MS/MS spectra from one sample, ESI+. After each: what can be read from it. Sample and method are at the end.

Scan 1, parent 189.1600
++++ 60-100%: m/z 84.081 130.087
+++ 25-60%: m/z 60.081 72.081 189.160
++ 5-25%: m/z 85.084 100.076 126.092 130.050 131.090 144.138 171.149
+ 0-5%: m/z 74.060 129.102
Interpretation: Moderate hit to Nepsilon,nepsilon,nepsilon-trimethyllysine, C[N+](C)(C)CCCCC(N)C(=O)[O-]; C9H20N2O2 as [M+H]+. The formula is firmer than the structure. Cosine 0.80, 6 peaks. RT 0.3 min.

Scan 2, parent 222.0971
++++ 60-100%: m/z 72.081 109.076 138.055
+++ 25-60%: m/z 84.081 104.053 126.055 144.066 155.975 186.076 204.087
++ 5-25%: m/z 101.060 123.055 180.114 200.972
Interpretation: C8H16NO6+; most likely C8H15NO6 as [M+H]+. No structure assigned. Class: Organooxygen compounds. Confidence 1.00. RT 0.3 min.
Ranked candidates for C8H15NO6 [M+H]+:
  30% N-Acetyl-D-Mannosamine, CC(=O)NC(C=O)C(O)C(O)C(O)CO
  12% N-acetylglucosamine, CC(=O)NC1C(O)OC(CO)C(O)C1O
  11% CC(=O)NC1C(O)C(O)OC(CO)C1O
  4% N-[(2S,3R,4R,5R)-2,3,4,5,6-pentahydroxyhexylidene]acetamide, CC(=O)N=CC(O)C(O)C(O)C(O)CO
  3% CC(=O)NC1C(CO)OC(O)C(O)C1O (in silico)
  40% not listed

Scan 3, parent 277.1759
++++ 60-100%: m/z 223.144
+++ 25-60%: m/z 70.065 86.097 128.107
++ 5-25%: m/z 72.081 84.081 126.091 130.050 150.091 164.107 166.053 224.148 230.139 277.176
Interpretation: C12H25N2O5+; most likely C12H24N2O5 as [M+H]+. No structure assigned. Confidence 0.81. RT 0.3 min.
Ranked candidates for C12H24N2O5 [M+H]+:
  12% CC(=O)NCCCCCNCC(=O)C(O)C(O)CO (in silico)
  88% not listed

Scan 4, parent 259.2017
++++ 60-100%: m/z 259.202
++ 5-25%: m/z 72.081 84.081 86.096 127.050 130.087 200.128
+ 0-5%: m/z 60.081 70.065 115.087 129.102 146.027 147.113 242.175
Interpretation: Composition C13H27N2O3+; not identified further. Confidence 0.99. RT 0.4 min.

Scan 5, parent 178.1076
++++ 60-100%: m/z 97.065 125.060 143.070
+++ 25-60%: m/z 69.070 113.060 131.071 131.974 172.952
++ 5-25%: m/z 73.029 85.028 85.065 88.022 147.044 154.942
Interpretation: C7H16NO4+; most likely C7H12O4 as [M+NH4]+. No structure assigned. Confidence 0.97. RT 0.4 min.

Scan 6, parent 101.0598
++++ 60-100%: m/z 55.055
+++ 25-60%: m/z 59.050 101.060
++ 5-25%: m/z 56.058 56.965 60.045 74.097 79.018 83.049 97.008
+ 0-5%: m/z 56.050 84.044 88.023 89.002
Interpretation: C5H9O2+; most likely C5H8O2 as [M+H]+. No structure assigned. Confidence 0.93. RT 0.5 min.
Ranked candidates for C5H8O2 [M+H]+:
  23% 5-valerolactone, O=C1CCCCO1
  5% 4-pentenoic acid, C=CCCC(=O)O
  5% Gamma-Valerolactone, CC1CCC(=O)O1
  3% Glutaraldehyde, O=CCCCC=O
  64% not listed

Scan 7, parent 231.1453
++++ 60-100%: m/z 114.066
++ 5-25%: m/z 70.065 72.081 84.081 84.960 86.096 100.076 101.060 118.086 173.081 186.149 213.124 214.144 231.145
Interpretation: C9H19N4O3+; most likely C9H18N4O3 as [M+H]+. No structure assigned. Confidence 0.94. RT 0.5 min.
Ranked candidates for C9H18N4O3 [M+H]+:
  44% CC(C)C(NC(=O)CN(C)C(=N)N)C(=O)O
  4% CC(NC(=N)N)C(=O)NC(C(=O)O)C(C)C (in silico)
  52% not listed

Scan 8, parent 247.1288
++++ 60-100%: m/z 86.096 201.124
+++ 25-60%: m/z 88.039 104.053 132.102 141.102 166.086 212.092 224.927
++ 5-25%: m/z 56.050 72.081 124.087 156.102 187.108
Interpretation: [M+H]+ of C10H18N2O5. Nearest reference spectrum aspartylleucine, CC(C)CC(NC(=O)C(N)CC(=O)O)C(=O)O; the fit is partial, so an isomer is as likely. RT 0.6 min.

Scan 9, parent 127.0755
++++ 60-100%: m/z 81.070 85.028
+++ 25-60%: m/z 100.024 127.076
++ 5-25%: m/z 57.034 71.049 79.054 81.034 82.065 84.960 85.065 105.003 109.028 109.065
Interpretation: Composition C7H11O2+; not identified further. Confidence 1.00. RT 0.6 min.

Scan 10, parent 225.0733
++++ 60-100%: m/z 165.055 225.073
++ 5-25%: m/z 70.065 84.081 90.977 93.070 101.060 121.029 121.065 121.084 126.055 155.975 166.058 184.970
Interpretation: Composition C9H14NaO5+; not identified further. This ion alone may not settle the call. Confidence 0.95. RT 0.7 min.

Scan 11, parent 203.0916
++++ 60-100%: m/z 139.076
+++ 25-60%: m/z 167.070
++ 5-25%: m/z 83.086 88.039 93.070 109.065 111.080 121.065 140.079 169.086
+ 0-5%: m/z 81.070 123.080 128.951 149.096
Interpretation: Fragments: 167.070 C9H11O3+, 139.076 C8H11O2+, 111.080 C7H11O+. Composition C9H15O5+; not identified further. Confidence 0.99. RT 2.0 min.

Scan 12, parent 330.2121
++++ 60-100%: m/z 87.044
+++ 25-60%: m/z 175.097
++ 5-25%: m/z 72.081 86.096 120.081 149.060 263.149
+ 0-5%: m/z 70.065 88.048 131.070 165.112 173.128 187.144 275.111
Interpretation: Composition C13H32NO8+; not identified further. This ion alone may not settle the call. Confidence 0.95. RT 2.1 min.

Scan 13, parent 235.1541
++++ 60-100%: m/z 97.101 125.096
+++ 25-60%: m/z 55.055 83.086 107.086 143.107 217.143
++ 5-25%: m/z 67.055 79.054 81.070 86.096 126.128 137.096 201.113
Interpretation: Peaks explained: 217.143 C11H21O4+, 125.096 C8H13O+, 97.101 C7H13+, 55.055 C4H7+. Level 4: C11H22O5 | [M+H]+. RT 2.6 min.

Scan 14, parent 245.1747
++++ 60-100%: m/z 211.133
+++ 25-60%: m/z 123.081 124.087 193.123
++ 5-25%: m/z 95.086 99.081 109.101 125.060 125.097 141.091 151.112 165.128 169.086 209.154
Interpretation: Fragments: 211.133 C12H19O3+, 193.123 C12H17O2+, 123.081 C8H11O+. C13H25O4+; most likely C13H24O4 as [M+H]+. No structure assigned. Confidence 0.91. RT 2.7 min.

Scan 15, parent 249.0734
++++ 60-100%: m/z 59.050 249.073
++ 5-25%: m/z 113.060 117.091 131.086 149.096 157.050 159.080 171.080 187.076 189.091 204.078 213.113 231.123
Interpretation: C11H14NaO5+; most likely C11H14O5 as [M+Na]+. No structure assigned. This ion alone may not settle the call. Confidence 0.93. RT 2.7 min.

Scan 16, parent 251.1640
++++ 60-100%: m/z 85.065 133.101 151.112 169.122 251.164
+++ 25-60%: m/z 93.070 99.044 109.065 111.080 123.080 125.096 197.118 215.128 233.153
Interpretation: Composition C15H23O3+; not identified further. Confidence 1.00. RT 3.0 min.

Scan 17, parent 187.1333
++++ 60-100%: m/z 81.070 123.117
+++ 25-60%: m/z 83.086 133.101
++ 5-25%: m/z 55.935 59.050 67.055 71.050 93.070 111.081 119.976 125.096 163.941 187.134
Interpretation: C10H19O3+; most likely C10H18O3 as [M+H]+. No structure assigned. Confidence 0.91. RT 3.4 min.

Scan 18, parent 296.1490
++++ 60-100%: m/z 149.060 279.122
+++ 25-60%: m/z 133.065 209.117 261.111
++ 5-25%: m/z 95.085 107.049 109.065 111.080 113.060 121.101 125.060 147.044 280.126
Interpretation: C15H22NO5+; most likely C15H18O5 as [M+NH4]+. No structure assigned. Confidence 0.97. RT 3.5 min.

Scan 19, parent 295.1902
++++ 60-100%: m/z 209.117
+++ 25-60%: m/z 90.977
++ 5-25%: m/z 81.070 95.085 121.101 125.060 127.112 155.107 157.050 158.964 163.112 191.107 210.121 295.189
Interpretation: Peaks explained: 209.117 C12H17O3+, 191.107 C12H15O2+, 127.112 C8H15O+, 125.060 C7H9O2+, 121.101 C9H13+, 95.085 C7H11+. Composition C17H27O4+; not identified further. Confidence 0.99. RT 3.6 min.

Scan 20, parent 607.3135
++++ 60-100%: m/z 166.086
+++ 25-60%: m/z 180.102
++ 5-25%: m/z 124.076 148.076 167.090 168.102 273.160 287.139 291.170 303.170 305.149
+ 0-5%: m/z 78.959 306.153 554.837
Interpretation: C33H43N4O7+; most likely C33H42N4O7 as [M+H]+. No structure assigned. Confidence 0.94. RT 3.9 min.

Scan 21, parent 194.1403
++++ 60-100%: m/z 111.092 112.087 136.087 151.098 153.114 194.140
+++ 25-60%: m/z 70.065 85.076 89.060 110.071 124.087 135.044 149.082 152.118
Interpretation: Fragment formulas: 153.114 C7H13N4+, 136.087 C7H10N3+, 112.087 C5H10N3+, 111.092 C6H11N2+. Composition C9H16N5+; not identified further. Confidence 0.99. RT 7.3 min.

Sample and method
Organism or sample type: Homo sapiens
Mass spectrometer: Q Exactive
Clinical group: schizophrenia
Material: stool
Method: positive mode, Q Exactive
Dataset: Schizophrenia and aging study
Accession: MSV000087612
